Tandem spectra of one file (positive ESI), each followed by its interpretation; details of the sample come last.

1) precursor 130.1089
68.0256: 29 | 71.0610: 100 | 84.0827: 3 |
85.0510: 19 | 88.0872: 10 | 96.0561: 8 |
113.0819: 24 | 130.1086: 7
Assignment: C4H12N5+; most likely C4H11N5 as [M+H]+. No structure assigned. Elutes at 0.3 min.
Fragment ions: m/z 130.1086 C4H12N5+ precursor; m/z 113.0819 C4H9N4+ (NH3 lost); m/z 88.0872 C3H10N3+ (CH2N2 lost); m/z 71.0610 C3H7N2+ (CH5N3 lost)

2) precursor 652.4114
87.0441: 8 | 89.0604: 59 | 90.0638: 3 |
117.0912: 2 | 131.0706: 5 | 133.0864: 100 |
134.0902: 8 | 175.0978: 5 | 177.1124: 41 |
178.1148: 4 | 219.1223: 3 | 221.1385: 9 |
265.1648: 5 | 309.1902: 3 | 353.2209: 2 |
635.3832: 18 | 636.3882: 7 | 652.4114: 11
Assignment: [M+NH4]+ of C28H58O15. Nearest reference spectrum HO-PEG14-OH, OCCOCCOCCOCCOCCOCCOCCOCCOCCOCCOCCOCCOCCOCCO; the fit is partial, so an isomer is as likely. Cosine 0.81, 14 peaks. Elutes at 3.5 min.
Fragment ions: m/z 652.4114 C28H62NO15+ precursor; m/z 221.1385 C10H21O5+; m/z 177.1124 C8H17O4+; m/z 175.0978 C8H15O4+; m/z 133.0864 C6H13O3+; m/z 131.0706 C6H11O3+; m/z 117.0912 C6H13O2+; m/z 89.0604 C4H9O2+; m/z 87.0441 C4H7O2+

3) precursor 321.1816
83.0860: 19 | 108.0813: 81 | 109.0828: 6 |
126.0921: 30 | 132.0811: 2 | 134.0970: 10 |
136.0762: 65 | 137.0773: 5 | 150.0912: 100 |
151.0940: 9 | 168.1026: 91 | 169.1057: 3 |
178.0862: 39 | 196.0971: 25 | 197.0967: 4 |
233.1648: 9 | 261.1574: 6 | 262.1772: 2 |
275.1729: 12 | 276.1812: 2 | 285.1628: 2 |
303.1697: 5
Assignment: C17H25N2O4+; most likely C17H24N2O4 as [M+H]+. No structure assigned. Elutes at 4.0 min.
Fragment ions: m/z 303.1697 C17H23N2O3+ (H2O lost); m/z 233.1648 C14H21N2O+ (C3H4O3 lost); m/z 196.0971 C10H14NO3+; m/z 178.0862 C10H12NO2+; m/z 168.1026 C9H14NO2+; m/z 150.0912 C9H12NO+; m/z 136.0762 C8H10NO+; m/z 134.0970 C9H12N+; m/z 126.0921 C7H12NO+; m/z 108.0813 C7H10N+; m/z 83.0860 C6H11+

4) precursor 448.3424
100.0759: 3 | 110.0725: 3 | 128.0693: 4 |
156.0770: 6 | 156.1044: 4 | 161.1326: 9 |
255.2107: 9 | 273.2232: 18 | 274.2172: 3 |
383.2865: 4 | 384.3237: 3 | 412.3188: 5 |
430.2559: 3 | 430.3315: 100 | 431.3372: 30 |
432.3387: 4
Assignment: Composition C27H46NO4+; not identified further. Class: Steroids and steroid derivatives. Elutes at 4.3 min.
Fragment ions: m/z 430.3315 C27H44NO3+ (H2O lost); m/z 273.2232 C19H29O+; m/z 255.2107 C19H27+; m/z 161.1326 C12H17+

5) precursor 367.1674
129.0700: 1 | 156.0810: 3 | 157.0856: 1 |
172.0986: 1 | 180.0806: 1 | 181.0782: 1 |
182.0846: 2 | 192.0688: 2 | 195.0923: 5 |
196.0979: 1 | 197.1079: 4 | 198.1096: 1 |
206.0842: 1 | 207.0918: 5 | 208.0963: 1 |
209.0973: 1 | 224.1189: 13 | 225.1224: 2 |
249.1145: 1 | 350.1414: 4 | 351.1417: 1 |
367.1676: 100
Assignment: Formula C22H18N6, ion [M+H]+. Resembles Rilpivirine (Cc1cc(C=CC#N)cc(C)c1Nc1ccnc(Nc2ccc(C#N)cc2)n1) but not peak for peak; possibly an isomer. Elutes at 4.4 min.
Fragment ions: m/z 367.1676 C22H19N6+ precursor; m/z 350.1414 C22H16N5+ (NH3 lost); m/z 249.1145 C15H13N4+; m/z 224.1189 C14H14N3+; m/z 207.0918 C14H11N2+; m/z 197.1079 C13H13N2+; m/z 195.0923 C13H11N2+; m/z 192.0688 C13H8N2+•; m/z 182.0846 C12H10N2+•; m/z 180.0806 C13H10N+; m/z 156.0810 C11H10N+; m/z 129.0700 C10H9+

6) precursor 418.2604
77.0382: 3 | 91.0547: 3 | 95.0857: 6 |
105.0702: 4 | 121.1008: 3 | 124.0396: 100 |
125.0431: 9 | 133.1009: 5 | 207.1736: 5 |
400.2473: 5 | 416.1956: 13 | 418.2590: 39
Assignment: C24H36NO5+ fits the precursor and fragments; [M+H]+ of C24H35NO5. Structure not assigned. Elutes at 4.6 min.
Fragment ions: m/z 418.2590 C24H36NO5+ precursor; m/z 400.2473 C24H34NO4+ (H2O lost); m/z 133.1009 C10H13+; m/z 124.0396 C6H6NO2+; m/z 95.0857 C7H11+

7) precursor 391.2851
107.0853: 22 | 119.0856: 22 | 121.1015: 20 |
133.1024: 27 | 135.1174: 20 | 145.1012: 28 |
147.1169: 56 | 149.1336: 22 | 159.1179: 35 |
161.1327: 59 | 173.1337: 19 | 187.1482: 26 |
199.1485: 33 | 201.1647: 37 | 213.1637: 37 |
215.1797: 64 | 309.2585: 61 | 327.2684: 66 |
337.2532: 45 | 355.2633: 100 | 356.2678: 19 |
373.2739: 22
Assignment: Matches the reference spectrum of 12-Ketolithocholic acid. Formula C24H38O4, ion [M+H]+, structure CC(CCC(=O)O)C1CCC2C3CCC4CC(O)CCC4(C)C3CC(=O)C12C. Elutes at 5.5 min.
Fragment ions: m/z 373.2739 C24H37O3+ (H2O lost); m/z 355.2633 C24H35O2+ (2 H2O lost); m/z 337.2532 C24H33O+ (3 H2O lost); m/z 327.2684 C23H35O+ (CH2O2 + H2O lost); m/z 309.2585 C23H33+ (CH6O4 lost); m/z 215.1797 C16H23+; m/z 213.1637 C16H21+; m/z 201.1647 C15H21+; m/z 199.1485 C15H19+; m/z 187.1482 C14H19+; m/z 173.1337 C13H17+; m/z 161.1327 C12H17+; m/z 159.1179 C12H15+; m/z 149.1336 C11H17+; m/z 147.1169 C11H15+; m/z 145.1012 C11H13+; m/z 135.1174 C10H15+; m/z 133.1024 C10H13+; m/z 121.1015 C9H13+; m/z 119.0856 C9H11+; m/z 107.0853 C8H11+

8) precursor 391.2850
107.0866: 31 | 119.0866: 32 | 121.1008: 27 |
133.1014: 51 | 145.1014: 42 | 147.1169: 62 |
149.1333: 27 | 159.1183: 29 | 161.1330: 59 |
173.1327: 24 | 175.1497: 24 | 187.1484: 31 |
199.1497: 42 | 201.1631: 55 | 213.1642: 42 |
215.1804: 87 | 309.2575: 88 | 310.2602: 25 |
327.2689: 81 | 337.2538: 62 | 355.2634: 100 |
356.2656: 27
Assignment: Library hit: 12-Ketolithocholic acid; C24H38O4; [M+H]+; O=C1CC2C(CCC3CC(O)CCC32C)C2CCC(C(C)CCC(=O)O)C12C. Elutes at 5.5 min.
Fragment ions: m/z 355.2634 C24H35O2+ (2 H2O lost); m/z 337.2538 C24H33O+ (3 H2O lost); m/z 327.2689 C23H35O+ (CH2O2 + H2O lost); m/z 309.2575 C23H33+ (CH6O4 lost); m/z 215.1804 C16H23+; m/z 213.1642 C16H21+; m/z 199.1497 C15H19+; m/z 187.1484 C14H19+; m/z 173.1327 C13H17+; m/z 161.1330 C12H17+; m/z 149.1333 C11H17+; m/z 147.1169 C11H15+; m/z 145.1014 C11H13+; m/z 133.1014 C10H13+; m/z 121.1008 C9H13+; m/z 119.0866 C9H11+; m/z 107.0866 C8H11+

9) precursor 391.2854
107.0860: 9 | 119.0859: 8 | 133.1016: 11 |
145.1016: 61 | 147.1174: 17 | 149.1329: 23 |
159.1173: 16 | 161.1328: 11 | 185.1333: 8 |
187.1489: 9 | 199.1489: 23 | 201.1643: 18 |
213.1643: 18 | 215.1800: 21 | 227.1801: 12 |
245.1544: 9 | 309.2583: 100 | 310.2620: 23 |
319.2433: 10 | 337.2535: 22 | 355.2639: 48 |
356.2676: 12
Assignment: C24H38O4, seen as [M+H]+. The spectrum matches 12-Ketolithocholic acid, CC(CCC(=O)O)C1CCC2C3CCC4CC(O)CCC4(C)C3CC(=O)C12C (MSI level 2). Elutes at 5.6 min.
Fragment ions: m/z 355.2639 C24H35O2+ (2 H2O lost); m/z 337.2535 C24H33O+ (3 H2O lost); m/z 319.2433 C24H31+ (H8O4 lost); m/z 309.2583 C23H33+ (CH6O4 lost); m/z 245.1544 C16H21O2+; m/z 227.1801 C17H23+; m/z 215.1800 C16H23+; m/z 213.1643 C16H21+; m/z 201.1643 C15H21+; m/z 199.1489 C15H19+; m/z 187.1489 C14H19+; m/z 185.1333 C14H17+; m/z 161.1328 C12H17+; m/z 159.1173 C12H15+; m/z 149.1329 C11H17+; m/z 147.1174 C11H15+; m/z 145.1016 C11H13+; m/z 133.1016 C10H13+; m/z 119.0859 C9H11+; m/z 107.0860 C8H11+

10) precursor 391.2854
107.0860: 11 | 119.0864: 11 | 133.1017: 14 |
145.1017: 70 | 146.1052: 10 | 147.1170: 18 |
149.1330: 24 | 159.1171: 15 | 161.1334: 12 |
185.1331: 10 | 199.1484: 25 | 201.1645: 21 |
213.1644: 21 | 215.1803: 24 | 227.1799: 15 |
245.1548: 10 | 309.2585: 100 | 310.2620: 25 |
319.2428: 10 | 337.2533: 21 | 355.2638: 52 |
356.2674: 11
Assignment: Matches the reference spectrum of 12-Ketolithocholic acid. Formula C24H38O4, ion [M+H]+, structure CC(CCC(=O)O)C1CCC2C3CCC4CC(O)CCC4(C)C3CC(=O)C12C. Elutes at 5.6 min.
Fragment ions: m/z 355.2638 C24H35O2+ (2 H2O lost); m/z 337.2533 C24H33O+ (3 H2O lost); m/z 319.2428 C24H31+ (H8O4 lost); m/z 309.2585 C23H33+ (CH6O4 lost); m/z 245.1548 C16H21O2+; m/z 227.1799 C17H23+; m/z 215.1803 C16H23+; m/z 213.1644 C16H21+; m/z 201.1645 C15H21+; m/z 199.1484 C15H19+; m/z 185.1331 C14H17+; m/z 161.1334 C12H17+; m/z 159.1171 C12H15+; m/z 149.1330 C11H17+; m/z 147.1170 C11H15+; m/z 145.1017 C11H13+; m/z 133.1017 C10H13+; m/z 119.0864 C9H11+; m/z 107.0860 C8H11+

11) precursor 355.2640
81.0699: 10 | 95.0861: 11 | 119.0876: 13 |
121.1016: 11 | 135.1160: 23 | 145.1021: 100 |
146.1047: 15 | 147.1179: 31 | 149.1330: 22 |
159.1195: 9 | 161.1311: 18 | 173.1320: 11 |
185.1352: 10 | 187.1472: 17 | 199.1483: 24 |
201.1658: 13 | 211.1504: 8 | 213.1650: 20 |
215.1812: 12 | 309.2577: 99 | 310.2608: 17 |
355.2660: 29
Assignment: Composition C24H35O2+; not identified further. Possibly formed in the source. Elutes at 5.7 min.
Fragment ions: m/z 355.2660 C24H35O2+ precursor; m/z 309.2577 C23H33+ (CH2O2 lost); m/z 213.1650 C16H21+; m/z 199.1483 C15H19+; m/z 173.1320 C13H17+; m/z 149.1330 C11H17+; m/z 147.1179 C11H15+; m/z 145.1021 C11H13+; m/z 121.1016 C9H13+; m/z 95.0861 C7H11+; m/z 81.0699 C6H9+

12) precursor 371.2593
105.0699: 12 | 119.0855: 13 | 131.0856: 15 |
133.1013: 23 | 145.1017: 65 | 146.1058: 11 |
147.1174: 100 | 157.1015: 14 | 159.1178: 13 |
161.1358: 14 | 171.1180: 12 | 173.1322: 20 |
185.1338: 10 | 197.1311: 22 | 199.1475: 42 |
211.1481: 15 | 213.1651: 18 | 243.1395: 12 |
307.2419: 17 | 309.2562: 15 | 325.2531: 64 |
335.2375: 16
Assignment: Composition C24H35O3+; not identified further. Elutes at 5.7 min.
Fragment ions: m/z 335.2375 C24H31O+ (2 H2O lost); m/z 325.2531 C23H33O+ (CH2O2 lost); m/z 307.2419 C23H31+ (CH2O2 + H2O lost); m/z 243.1395 C16H19O2+; m/z 213.1651 C16H21+; m/z 211.1481 C16H19+; m/z 185.1338 C14H17+; m/z 173.1322 C13H17+; m/z 171.1180 C13H15+; m/z 159.1178 C12H15+; m/z 157.1015 C12H13+; m/z 147.1174 C11H15+; m/z 145.1017 C11H13+; m/z 133.1013 C10H13+; m/z 131.0856 C10H11+; m/z 119.0855 C9H11+; m/z 105.0699 C8H9+

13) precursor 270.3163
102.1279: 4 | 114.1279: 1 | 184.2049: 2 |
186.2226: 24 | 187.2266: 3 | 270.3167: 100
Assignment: Composition C18H40N+; not identified further. Class: Organonitrogen compounds. Elutes at 6.0 min.
Fragment ions: m/z 270.3167 C18H40N+ precursor; m/z 186.2226 C12H28N+ (C6H12 lost); m/z 102.1279 C6H16N+

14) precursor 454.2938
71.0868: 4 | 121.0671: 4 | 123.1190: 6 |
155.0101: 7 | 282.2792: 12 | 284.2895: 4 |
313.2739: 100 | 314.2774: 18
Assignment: Fragments are those of a lysophosphatidylethanolamine. Mass fits LPE 16:0, C21H44NO7P, as [M+H]+. The spectrum gives chain length, not branching or attachment site. Elutes at 6.5 min.
Fragment ions: m/z 313.2739 C19H37O3+; m/z 282.2792 C18H36NO+; m/z 155.0101 C3H8O5P+

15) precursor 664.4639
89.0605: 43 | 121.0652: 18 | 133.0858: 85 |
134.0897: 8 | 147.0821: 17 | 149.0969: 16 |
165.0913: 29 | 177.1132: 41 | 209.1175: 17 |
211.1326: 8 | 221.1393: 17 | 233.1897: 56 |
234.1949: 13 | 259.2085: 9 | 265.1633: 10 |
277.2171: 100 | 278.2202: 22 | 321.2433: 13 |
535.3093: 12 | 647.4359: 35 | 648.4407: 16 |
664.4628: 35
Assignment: C34H66NO11+; most likely C34H62O11 as [M+NH4]+. No structure assigned. Elutes at 6.8 min.
Fragment ions: m/z 664.4628 C34H66NO11+ precursor; m/z 647.4359 C34H63O11+ (NH3 lost); m/z 321.2433 C20H33O3+; m/z 277.2171 C18H29O2+; m/z 233.1897 C16H25O+; m/z 221.1393 C10H21O5+; m/z 211.1326 C12H19O3+; m/z 209.1175 C12H17O3+; m/z 177.1132 C8H17O4+; m/z 165.0913 C10H13O2+; m/z 149.0969 C10H13O+; m/z 133.0858 C6H13O3+; m/z 121.0652 C8H9O+; m/z 89.0605 C4H9O2+
Candidates for C34H62O11 [M+NH4]+, with the chance of each: 47% Oxtoxynol-10, CC(C)(C)CC(C)(C)c1ccc(OCCOCCOCCOCCOCCOCCOCCOCCOCCOCCO)cc1; 9% CCCCCCCCc1ccc(OCCOCCOCCOCCOCCOCCOCCOCCOCCOCCO)cc1; 3% CCCCCC(C)(C)c1ccc(OCCOCCOCCOCCOCCOCCOCCOCCOCCOCCO)cc1; 41% other

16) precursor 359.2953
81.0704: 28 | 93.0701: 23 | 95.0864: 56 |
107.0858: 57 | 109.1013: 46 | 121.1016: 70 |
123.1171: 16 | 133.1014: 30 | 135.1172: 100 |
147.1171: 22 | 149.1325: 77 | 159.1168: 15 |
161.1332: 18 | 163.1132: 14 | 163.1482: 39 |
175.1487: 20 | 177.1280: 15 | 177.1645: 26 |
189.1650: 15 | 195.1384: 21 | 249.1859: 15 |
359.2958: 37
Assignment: Composition C24H39O2+; not identified further. Class: Steroids and steroid derivatives. Elutes at 6.9 min.
Fragment ions: m/z 359.2958 C24H39O2+ precursor; m/z 249.1859 C16H25O2+; m/z 195.1384 C12H19O2+; m/z 189.1650 C14H21+; m/z 177.1645 C13H21+; m/z 177.1280 C12H17O+; m/z 175.1487 C13H19+; m/z 163.1482 C12H19+; m/z 161.1332 C12H17+; m/z 159.1168 C12H15+; m/z 149.1325 C11H17+; m/z 147.1171 C11H15+; m/z 135.1172 C10H15+; m/z 133.1014 C10H13+; m/z 123.1171 C9H15+; m/z 121.1016 C9H13+; m/z 109.1013 C8H13+; m/z 107.0858 C8H11+; m/z 95.0864 C7H11+; m/z 93.0701 C7H9+; m/z 81.0704 C6H9+

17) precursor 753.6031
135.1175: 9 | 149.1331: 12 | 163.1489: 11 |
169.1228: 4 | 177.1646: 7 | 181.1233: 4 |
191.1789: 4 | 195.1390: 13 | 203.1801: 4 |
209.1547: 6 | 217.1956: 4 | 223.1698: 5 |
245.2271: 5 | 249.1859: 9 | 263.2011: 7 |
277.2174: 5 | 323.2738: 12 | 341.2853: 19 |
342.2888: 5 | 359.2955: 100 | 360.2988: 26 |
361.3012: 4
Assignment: Composition C48H81O6+; not identified further. Elutes at 6.9 min.
Fragment ions: m/z 359.2955 C24H39O2+; m/z 341.2853 C24H37O+; m/z 323.2738 C24H35+; m/z 277.2174 C18H29O2+; m/z 263.2011 C17H27O2+; m/z 249.1859 C16H25O2+; m/z 245.2271 C18H29+; m/z 223.1698 C14H23O2+; m/z 209.1547 C13H21O2+; m/z 195.1390 C12H19O2+; m/z 191.1789 C14H23+; m/z 181.1233 C11H17O2+; m/z 177.1646 C13H21+; m/z 163.1489 C12H19+; m/z 149.1331 C11H17+; m/z 135.1175 C10H15+

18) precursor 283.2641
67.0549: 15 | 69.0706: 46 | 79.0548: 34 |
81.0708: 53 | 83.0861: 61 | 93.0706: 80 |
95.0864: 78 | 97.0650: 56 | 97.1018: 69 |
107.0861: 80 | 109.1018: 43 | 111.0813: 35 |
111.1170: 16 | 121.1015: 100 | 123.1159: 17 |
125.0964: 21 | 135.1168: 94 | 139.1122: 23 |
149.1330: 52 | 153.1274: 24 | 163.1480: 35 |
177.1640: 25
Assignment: C18H35O2+; most likely C18H34O2 as [M+H]+. No structure assigned. Class: Fatty Acyls. Elutes at 7.1 min.
Fragment ions: m/z 153.1274 C10H17O+; m/z 149.1330 C11H17+; m/z 139.1122 C9H15O+; m/z 135.1168 C10H15+; m/z 125.0964 C8H13O+; m/z 121.1015 C9H13+; m/z 111.1170 C8H15+; m/z 111.0813 C7H11O+; m/z 109.1018 C8H13+; m/z 107.0861 C8H11+; m/z 97.1018 C7H13+; m/z 97.0650 C6H9O+; m/z 95.0864 C7H11+; m/z 93.0706 C7H9+; m/z 83.0861 C6H11+; m/z 81.0708 C6H9+; m/z 79.0548 C6H7+; m/z 69.0706 C5H9+; m/z 67.0549 C5H7+

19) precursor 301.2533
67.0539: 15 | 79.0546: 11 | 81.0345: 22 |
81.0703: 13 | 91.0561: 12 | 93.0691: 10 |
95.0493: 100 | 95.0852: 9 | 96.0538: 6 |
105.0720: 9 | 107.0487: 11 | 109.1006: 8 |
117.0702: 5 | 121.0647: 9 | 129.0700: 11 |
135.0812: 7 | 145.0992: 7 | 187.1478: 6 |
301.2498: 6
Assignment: Composition C21H33O+; not identified further. Elutes at 7.7 min.
Fragment ions: m/z 301.2498 C21H33O+ precursor; m/z 187.1478 C14H19+; m/z 135.0812 C9H11O+; m/z 129.0700 C10H9+; m/z 121.0647 C8H9O+; m/z 117.0702 C9H9+; m/z 109.1006 C8H13+; m/z 107.0487 C7H7O+; m/z 95.0852 C7H11+; m/z 95.0493 C6H7O+; m/z 81.0703 C6H9+; m/z 81.0345 C5H5O+; m/z 79.0546 C6H7+; m/z 67.0539 C5H7+
Candidates, with the chance of each: 44% 2-[(1E,8Z,11Z)-heptadeca-1,8,11-trienyl]furan, CCCCCC=CCC=CCCCCCC=Cc1ccco1 as [M+H]+; 9% 1,4-Epoxy-16-hydroxyheneicos-1,3,12,14-tetraene, CCCCCC(O)C=CC=CCCCCCCCc1ccco1 as [M+H-H2O]+; 47% other

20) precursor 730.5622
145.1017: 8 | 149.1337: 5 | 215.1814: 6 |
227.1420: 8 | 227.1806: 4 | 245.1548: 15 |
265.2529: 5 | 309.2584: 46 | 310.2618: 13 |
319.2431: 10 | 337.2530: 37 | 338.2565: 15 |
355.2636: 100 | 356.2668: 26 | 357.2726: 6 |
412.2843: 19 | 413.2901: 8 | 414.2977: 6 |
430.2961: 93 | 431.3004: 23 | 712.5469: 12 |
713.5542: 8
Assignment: C44H76NO7+; most likely C44H75NO7 as [M+H]+. No structure assigned. Elutes at 8.8 min.
Fragment ions: m/z 430.2961 C26H40NO4+; m/z 412.2843 C26H38NO3+; m/z 355.2636 C24H35O2+; m/z 337.2530 C24H33O+; m/z 319.2431 C24H31+; m/z 309.2584 C23H33+; m/z 265.2529 C18H33O+; m/z 245.1548 C16H21O2+; m/z 227.1806 C17H23+; m/z 149.1337 C11H17+; m/z 145.1017 C11H13+
Candidates for C44H75NO7 [M+H]+, with the chance of each: 22% CCCCCCC(O)CCCCCCCCCCC(=O)OC1CCC2(C)C(CCC3C2CC(=O)C2(C)C(C(C)CCC(=O)NCC(=O)O)CCC32)C1 (in silico); 78% other

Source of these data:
Species: Homo sapiens
Instrument: maXis
Preparation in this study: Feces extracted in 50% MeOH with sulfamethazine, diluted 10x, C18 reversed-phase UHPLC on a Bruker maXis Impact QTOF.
Treatment: with buffer
Material: feces
Clinical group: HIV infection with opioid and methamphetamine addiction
Extract: 50% methanol
Method: C18 RP-UHPLC, Bruker maXis Impact
Study: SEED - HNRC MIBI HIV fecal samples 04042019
Tags: CMI, SEED, HIV, fecal, Human
Repository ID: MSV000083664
